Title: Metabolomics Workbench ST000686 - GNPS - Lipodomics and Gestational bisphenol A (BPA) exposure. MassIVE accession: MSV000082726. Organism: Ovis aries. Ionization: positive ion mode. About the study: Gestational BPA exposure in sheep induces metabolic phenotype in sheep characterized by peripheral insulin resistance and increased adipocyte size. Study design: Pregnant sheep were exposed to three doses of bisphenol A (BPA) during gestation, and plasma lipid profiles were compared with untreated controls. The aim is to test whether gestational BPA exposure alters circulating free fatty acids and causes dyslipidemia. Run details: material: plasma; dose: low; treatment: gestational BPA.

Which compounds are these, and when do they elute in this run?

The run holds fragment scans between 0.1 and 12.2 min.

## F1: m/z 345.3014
big peaks, > 50 % at m/z 327.290 [C20H39O3+].
mid-size peaks, 10–50 % at m/z 57.072; 71.087; 253.253 [C17H33O+]; 345.301 [C20H41O4+ (precursor)].
small peaks, ≤ 10 % at m/z 81.071 [C6H9+]; 85.102 [C6H13+]; 95.086 [C7H11+]; 109.101 [C8H13+]; 123.117 [C9H15+]; 271.263 [C17H35O2+].
Interpretation: The ion is C20H41O4+. Likely class: Glycerolipids. (p = 1.00). Retention time: 3.27 min.

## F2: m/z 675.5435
big peaks, > 50 % at m/z 184.073 [C5H15NO4P+]; 675.542 [C37H76N2O6P+ (precursor)].
Interpretation: Ion C37H76N2O6P+, likely [M+H]+ of C37H75N2O6P; structure open. Likely class: Sphingolipids. (p = 0.98). Retention time: 5.32 min.

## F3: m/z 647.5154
big peaks, > 50 % at m/z 647.512 [C35H72N2O6P+ (precursor)].
mid-size peaks, 10–50 % at m/z 184.073 [C5H15NO4P+].
small peaks, ≤ 10 % at m/z 629.509.
Interpretation: SM 30:1;O2, C35H71N2O6P, [M+H]+; sphingomyelin by its class-specific fragments. Only the total of carbons and double bonds is known. Retention time: 4.47 min.

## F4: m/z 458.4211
big peaks, > 50 % at m/z 458.420 [C27H56NO4+ (precursor)].
mid-size peaks, 10–50 % at m/z 174.148 [C9H20NO2+]; 325.309 [C21H41O2+].
small peaks, ≤ 10 % at m/z 156.139 [C9H18NO+]; 440.408 [C27H54NO3+]; 441.396 [C27H53O4+].
Interpretation: The ion is C27H56NO4+. Likely class: Fatty Acyls. (p = 0.99). Retention time: 5.10 min.

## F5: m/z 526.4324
big peaks, > 50 % at m/z 327.202 [C14H31O8+]; 526.433 [C27H60NO8+ (precursor)].
mid-size peaks, 10–50 % at m/z 89.061; 133.086; 177.112; 509.405 [C27H57O8+].
small peaks, ≤ 10 % at m/z 221.138; 283.176 [C12H27O7+].
Interpretation: Ion C27H60NO8+, likely [M+NH4]+ of C27H56O8; structure open. (p = 0.92). Retention time: 2.01 min.

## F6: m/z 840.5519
big peaks, > 50 % at m/z 840.548 [C47H80NNaO8P+ (precursor)].
mid-size peaks, 10–50 % at m/z 781.477 [C44H71NaO8P+].
small peaks, ≤ 10 % at m/z 184.072; 602.344; 657.490; 723.548; 764.561; 780.559 [C44H79NO8P+]; 822.595; 837.758; 838.471.
Interpretation: Ion C47H80NNaO8P+, likely [M+Na]+ of C47H80NO8P; structure open. Likely class: Glycerophospholipids. (p = 0.93). Retention time: 5.29 min.

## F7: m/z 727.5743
big peaks, > 50 % at m/z 727.571 [C41H80N2O6P+ (precursor)].
mid-size peaks, 10–50 % at m/z 184.073 [C5H15NO4P+].
small peaks, ≤ 10 % at m/z 544.498; 667.491; 668.441; 668.489.
Interpretation: Fragments are those of a sphingomyelin. Mass fits SM 36:3;O2, C41H79N2O6P, as [M+H]+. Only the total of carbons and double bonds is known. Retention time: 5.74 min.

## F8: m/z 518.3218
big peaks, > 50 % at m/z 459.249 [C21H41NaO7P+]; 518.321 [C24H50NNaO7P+ (precursor)].
mid-size peaks, 10–50 % at m/z 104.108 [C5H14NO+]; 313.274 [C19H37O3+].
small peaks, ≤ 10 % at m/z 146.982 [C2H5NaO4P+].
Interpretation: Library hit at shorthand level: LPC 16:0 | C24H50NO7P | [M+Na]+. Retention time: 1.62 min.

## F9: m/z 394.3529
big peaks, > 50 % at m/z 195.123 [C8H19O5+].
mid-size peaks, 10–50 % at m/z 89.060; 133.086; 377.326 [C21H45O5+]; 394.354 [C21H48NO5+ (precursor)].
small peaks, ≤ 10 % at m/z 151.097 [C6H15O4+]; 177.112.
Interpretation: Ion C21H48NO5+, likely [M+NH4]+ of C21H44O5; structure open. Likely class: Organooxygen compounds. (p = 0.95). Retention time: 2.21 min.
Possible structures for C21H44O5 [M+NH4]+ (probability): 2-[2-[2-(2-tridecoxyethoxy)ethoxy]ethoxy]ethanol, CCCCCCCCCCCCCOCCOCCOCCOCCO 0.26; 2-[2-[2-[2-(11-methyldodecoxy)ethoxy]ethoxy]ethoxy]ethanol, CC(C)CCCCCCCCCCOCCOCCOCCOCCO 0.03; none of these 0.71

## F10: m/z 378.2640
big peaks, > 50 % at m/z 100.113 [C6H14N+].
mid-size peaks, 10–50 % at m/z 83.087; 337.191; 378.267 [C22H36NO4+ (precursor)].
small peaks, ≤ 10 % at m/z 295.194; 355.195.
Interpretation: The ion is C22H36NO4+. (p = 0.94). Retention time: 2.37 min.
Possible structures for C22H35NO4 [M+H]+ (probability): CCCCCCCCOC(=O)c1ccccc1C(=O)OCCN(CC)CC 0.11; none of these 0.89

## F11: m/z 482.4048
big peaks, > 50 % at m/z 283.176 [C12H27O7+]; 482.403 [C25H56NO7+ (precursor)].
mid-size peaks, 10–50 % at m/z 89.061; 133.086; 177.112; 465.379 [C25H53O7+].
small peaks, ≤ 10 % at m/z 104.108; 184.073.
Interpretation: Ion C25H56NO7+, likely [M+NH4]+ of C25H52O7; structure open. Likely class: Organooxygen compounds. (p = 0.94). Retention time: 1.99 min.
Possible structures for C25H52O7 [M+NH4]+ (probability): CCCCCCCCCCCCCOCCOCCOCCOCCOCCOCCO 0.22; CCCCCCCCCCCC(C)OCCOCCOCCOCCOCCOCCO (in silico) 0.10; none of these 0.68

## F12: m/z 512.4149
big peaks, > 50 % at m/z 327.201 [C14H31O8+]; 512.415 [C26H58NO8+ (precursor)].
mid-size peaks, 10–50 % at m/z 133.086 [C6H13O3+]; 495.389 [C26H55O8+].
small peaks, ≤ 10 % at m/z 89.061 [C4H9O2+]; 177.111 [C8H17O4+]; 283.174 [C12H27O7+].
Interpretation: Ion C26H58NO8+, likely [M+NH4]+ of C26H54O8; structure open. Likely class: Organooxygen compounds. (p = 0.97). Retention time: 1.61 min.
Possible structures for C26H54O8 [M+NH4]+ (probability): Dodecylheptaglycol, CCCCCCCCCCCCOCCOCCOCCOCCOCCOCCOCCO 0.18; CCCCCCCCCCC(C)OCCOCCOCCOCCOCCOCCOCCO (in silico) 0.07; CCCCCCCC(CCCC)OCCOCCOCCOCCOCCOCCOCCO 0.06; none of these 0.69

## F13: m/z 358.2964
big peaks, > 50 % at m/z 358.296 [C20H40NO4+ (precursor)].
mid-size peaks, 10–50 % at m/z 87.045 [C4H7O2+]; 298.274 [C18H36NO2+].
small peaks, ≤ 10 % at m/z 212.238 [C14H30N+]; 256.265 [C16H34NO+]; 256.964; 272.259 [C16H34NO2+]; 274.975; 340.360; 341.095; 341.303.
Interpretation: The ion is C20H40NO4+. (p = 0.99). Retention time: 2.89 min.

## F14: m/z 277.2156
big peaks, > 50 % at m/z 235.168 [C15H23O2+].
mid-size peaks, 10–50 % at m/z 179.106 [C11H15O2+]; 277.215 [C18H29O2+ (precursor)].
small peaks, ≤ 10 % at m/z 57.072.
Interpretation: Ion C18H29O2+, likely [M+H]+ of C18H28O2; structure open. (p = 0.97). Retention time: 5.26 min.

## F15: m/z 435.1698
big peaks, > 50 % at m/z 229.002 [C5H11O6P2+]; 435.170 [C19H33O7P2+ (precursor)].
mid-size peaks, 10–50 % at m/z 165.030 [C5H10O4P+]; 183.041; 379.108 [C15H25O7P2+].
small peaks, ≤ 10 % at m/z 117.010; 147.020 [C5H8O3P+]; 159.019; 417.161 [C19H31O6P2+].
Interpretation: Ion C19H33O7P2+, likely [M+H]+ of C19H32O7P2; structure open. Likely class: Benzene and substituted derivatives. (p = 0.95). Retention time: 1.90 min.
Possible structures for C19H32O7P2 [M+H]+ (probability): CC(C)(C)c1ccc(OP2OCC(CO)(COP(O)O)CO2)c(C(C)(C)C)c1 (in silico) 0.20; none of these 0.80

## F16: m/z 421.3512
big peaks, > 50 % at m/z 239.148 [C10H23O6+]; 421.351 [C23H49O6+ (precursor)].
mid-size peaks, 10–50 % at m/z 133.087; 326.038; 361.221; 379.231.
small peaks, ≤ 10 % at m/z 89.061; 151.099; 177.113; 195.122 [C8H19O5+]; 295.189; 320.194.
Interpretation: Ion C23H49O6+, likely [M+H]+ of C23H48O6; structure open. Likely class: Organooxygen compounds. (p = 0.92). Retention time: 2.16 min.
Possible structures for C23H48O6 [M+H]+ (probability): 2-[2-[2-[2-(2-tridecoxyethoxy)ethoxy]ethoxy]ethoxy]ethanol, CCCCCCCCCCCCCOCCOCCOCCOCCOCCO 0.08; CCCCCCCCCCCC(C)OCCOCCOCCOCCOCCO (in silico) 0.04; none of these 0.88

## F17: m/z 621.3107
big peaks, > 50 % at m/z 509.186 [C25H35O7P2+]; 621.311 [C33H51O7P2+ (precursor)].
mid-size peaks, 10–50 % at m/z 223.052 [C11H12O3P+]; 271.206 [C19H27O+]; 279.115 [C15H20O3P+]; 335.178; 433.155 [C19H31O7P2+]; 453.123 [C21H27O7P2+]; 565.248 [C29H43O7P2+].
small peaks, ≤ 10 % at m/z 215.144 [C15H19O+]; 241.063; 241.196 [C18H25+]; 243.175 [C17H23O+]; 244.999; 297.126; 377.093 [C15H23O7P2+]; 397.062 [C17H19O7P2+]; 619.315.
Interpretation: Ion C33H51O7P2+, likely [M+H]+ of C33H50O7P2; structure open. Likely class: Benzene and substituted derivatives. (p = 0.96). Retention time: 4.75 min.
Possible structures for C33H50O7P2 [M+H]+ (probability): CC(C)(C)c1ccc(OP2OCC3(CO2)COP(=O)(Oc2ccc(C(C)(C)C)cc2C(C)(C)C)OC3)c(C(C)(C)C)c1 0.30; CC(C)(C)c1ccc(OP2(=O)OCC3(CO2)COP(=O)(c2ccc(C(C)(C)C)cc2C(C)(C)C)OC3)c(C(C)(C)C)c1 (in silico) 0.04; none of these 0.66

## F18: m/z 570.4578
big peaks, > 50 % at m/z 371.228 [C16H35O9+]; 570.458 [C29H64NO9+ (precursor)].
mid-size peaks, 10–50 % at m/z 133.086 [C6H13O3+]; 177.112 [C8H17O4+]; 553.431 [C29H61O9+].
small peaks, ≤ 10 % at m/z 89.061 [C4H9O2+]; 221.138 [C10H21O5+]; 283.175 [C12H27O7+]; 327.201 [C14H31O8+].
Interpretation: Ion C29H64NO9+, likely [M+NH4]+ of C29H60O9; structure open. (p = 0.96). Retention time: 1.95 min.
Possible structures for C29H60O9 [M+NH4]+ (probability): CCCCCCCCCCCC(C)OCCOCCOCCOCCOCCOCCOCCOCCO 0.23; CCCCCCCCCCCCCOCCOCCOCCOCCOCCOCCOCCOCCO 0.06; CCCCCCC(CCCCCC)OCCOCCOCCOCCOCCOCCOCCOCCO (in silico) 0.03; none of these 0.68

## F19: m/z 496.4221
big peaks, > 50 % at m/z 283.175 [C12H27O7+]; 496.420 [C26H58NO7+ (precursor)].
mid-size peaks, 10–50 % at m/z 89.060; 133.086; 177.111; 479.393 [C26H55O7+].
small peaks, ≤ 10 % at m/z 184.073.
Interpretation: Ion C26H58NO7+, likely [M+NH4]+ of C26H54O7; structure open. (p = 0.99). Retention time: 2.50 min.
Possible structures for C26H54O7 [M+NH4]+ (probability): 3,6,9,12,15,18-Hexaoxadotriacontan-1-ol, CCCCCCCCCCCCCCOCCOCCOCCOCCOCCOCCO 0.30; CCCCCCCCCCCCC(C)OCCOCCOCCOCCOCCOCCO (in silico) 0.07; none of these 0.63

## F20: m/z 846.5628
big peaks, > 50 % at m/z 846.562 [C46H82NNaO9P+ (precursor)].
mid-size peaks, 10–50 % at m/z 663.494; 787.487 [C43H73NaO9P+].
small peaks, ≤ 10 % at m/z 828.561.
Interpretation: Lipid PC 38:5;O (C46H82NO9P, [M+Na]+); chains and positions are not fixed. (p = 0.93). Retention time: 4.61 min.

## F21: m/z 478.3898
big peaks, > 50 % at m/z 88.076 [C4H10NO+]; 88.112 [C5H14N+].
mid-size peaks, 10–50 % at m/z 478.388 [C29H52NO4+ (precursor)].
small peaks, ≤ 10 % at m/z 391.284 [C24H39O4+].
Interpretation: Ion formula probably C29H52NO4+. (p = 0.87). Retention time: 3.33 min.

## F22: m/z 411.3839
big peaks, > 50 % at m/z 109.101 [C8H13+]; 411.382 [C26H51O3+ (precursor)].
mid-size peaks, 10–50 % at m/z 127.111 [C8H15O+]; 267.268 [C18H35O+]; 393.371 [C26H49O2+].
small peaks, ≤ 10 % at m/z 67.056; 95.086 [C7H11+]; 324.324; 379.323.
Interpretation: The ion is C26H51O3+. Likely class: Fatty Acyls. (p = 1.00). Retention time: 4.58 min.

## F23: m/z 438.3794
big peaks, > 50 % at m/z 239.149 [C10H23O6+]; 438.380 [C23H52NO6+ (precursor)].
mid-size peaks, 10–50 % at m/z 89.061; 133.086; 421.353 [C23H49O6+].
small peaks, ≤ 10 % at m/z 177.111; 195.122 [C8H19O5+].
Interpretation: Ion C23H52NO6+, likely [M+NH4]+ of C23H48O6; structure open. Likely class: Organooxygen compounds. (p = 0.98). Retention time: 2.08 min.
Possible structures for C23H48O6 [M+NH4]+ (probability): 2-[2-[2-[2-(2-tridecoxyethoxy)ethoxy]ethoxy]ethoxy]ethanol, CCCCCCCCCCCCCOCCOCCOCCOCCOCCO 0.20; CCCCCCCCCCCC(C)OCCOCCOCCOCCOCCO (in silico) 0.08; CC(C)CC(C)CCCC(C)CCOCCOCCOCCOCCOCCO 0.03; none of these 0.69

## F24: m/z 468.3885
big peaks, > 50 % at m/z 283.175 [C12H27O7+]; 468.389 [C24H54NO7+ (precursor)].
mid-size peaks, 10–50 % at m/z 89.060; 133.085; 177.112; 451.362 [C24H51O7+].
Interpretation: Ion C24H54NO7+, likely [M+NH4]+ of C24H50O7; structure open. Likely class: Organooxygen compounds. (p = 0.98). Retention time: 1.61 min.
Possible structures for C24H50O7 [M+NH4]+ (probability): Hexaethylene glycol monododecyl ether, CCCCCCCCCCCCOCCOCCOCCOCCOCCOCCO 0.45; CCCCCCCCCCC(C)OCCOCCOCCOCCOCCOCCO (in silico) 0.04; CCCCCCCC(CCCC)OCCOCCOCCOCCOCCOCCO 0.03; none of these 0.48

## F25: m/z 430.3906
big peaks, > 50 % at m/z 430.390 [C25H52NO4+ (precursor)].
mid-size peaks, 10–50 % at m/z 174.149 [C9H20NO2+]; 297.278 [C19H37O2+].
small peaks, ≤ 10 % at m/z 98.097 [C6H12N+]; 116.108; 156.138 [C9H18NO+]; 192.159 [C9H22NO3+]; 311.295 [C20H39O2+]; 412.381 [C25H50NO3+]; 413.361 [C25H49O4+].
Interpretation: Ion C25H52NO4+, likely [M+H]+ of C25H51NO4; structure open. (p = 0.97). Retention time: 4.15 min.
Possible structures for C25H51NO4 [M+H]+ (probability): CCCCCCCCCCCCCCCC(=O)OC(C)CN(CC(C)O)CC(C)O (in silico) 0.17; none of these 0.83

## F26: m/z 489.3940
big peaks, > 50 % at m/z 429.371 [C29H49O2+]; 489.396 [C31H53O4+ (precursor)].
mid-size peaks, 10–50 % at m/z 177.091 [C11H13O2+].
small peaks, ≤ 10 % at m/z 57.077; 131.083; 131.096; 149.098; 165.093; 187.148 [C14H19+]; 191.144 [C13H19O+]; 247.168 [C16H23O2+]; 275.199 [C18H27O2+]; 317.284 [C22H37O+]; 359.296 [C24H39O2+]; 401.345; 401.395; 429.250; 471.415.
Interpretation: The ion is C31H53O4+. (p = 0.98). Retention time: 5.73 min.

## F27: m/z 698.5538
big peaks, > 50 % at m/z 698.557 [C40H76NO8+ (precursor)].
mid-size peaks, 10–50 % at m/z 264.269 [C18H34N+]; 518.494 [C34H64NO2+]; 639.321; 643.295.
small peaks, ≤ 10 % at m/z 184.073; 215.142 [C15H19O+]; 252.267 [C17H34N+]; 272.258 [C16H34NO2+]; 506.496 [C33H64NO2+]; 509.186; 520.509 [C34H66NO2+]; 527.200; 536.503 [C34H66NO3+]; 583.255; 621.311; 638.312; 681.370.
Interpretation: Level 3: HexCer 18:1;O2/16:1 | C40H75NO8 | [M+H]+. Double-bond positions are not determined. Retention time: 4.77 min.

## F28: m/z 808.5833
big peaks, > 50 % at m/z 808.583 [C46H83NO8P+ (precursor)].
mid-size peaks, 10–50 % at m/z 184.073 [C5H15NO4P+]; 790.574 [C46H81NO7P+].
small peaks, ≤ 10 % at m/z 749.505.
Interpretation: Ion C46H83NO8P+, likely [M+H]+ of C46H82NO8P; structure open. Likely class: Glycerophospholipids. (p = 0.93). Retention time: 5.07 min.
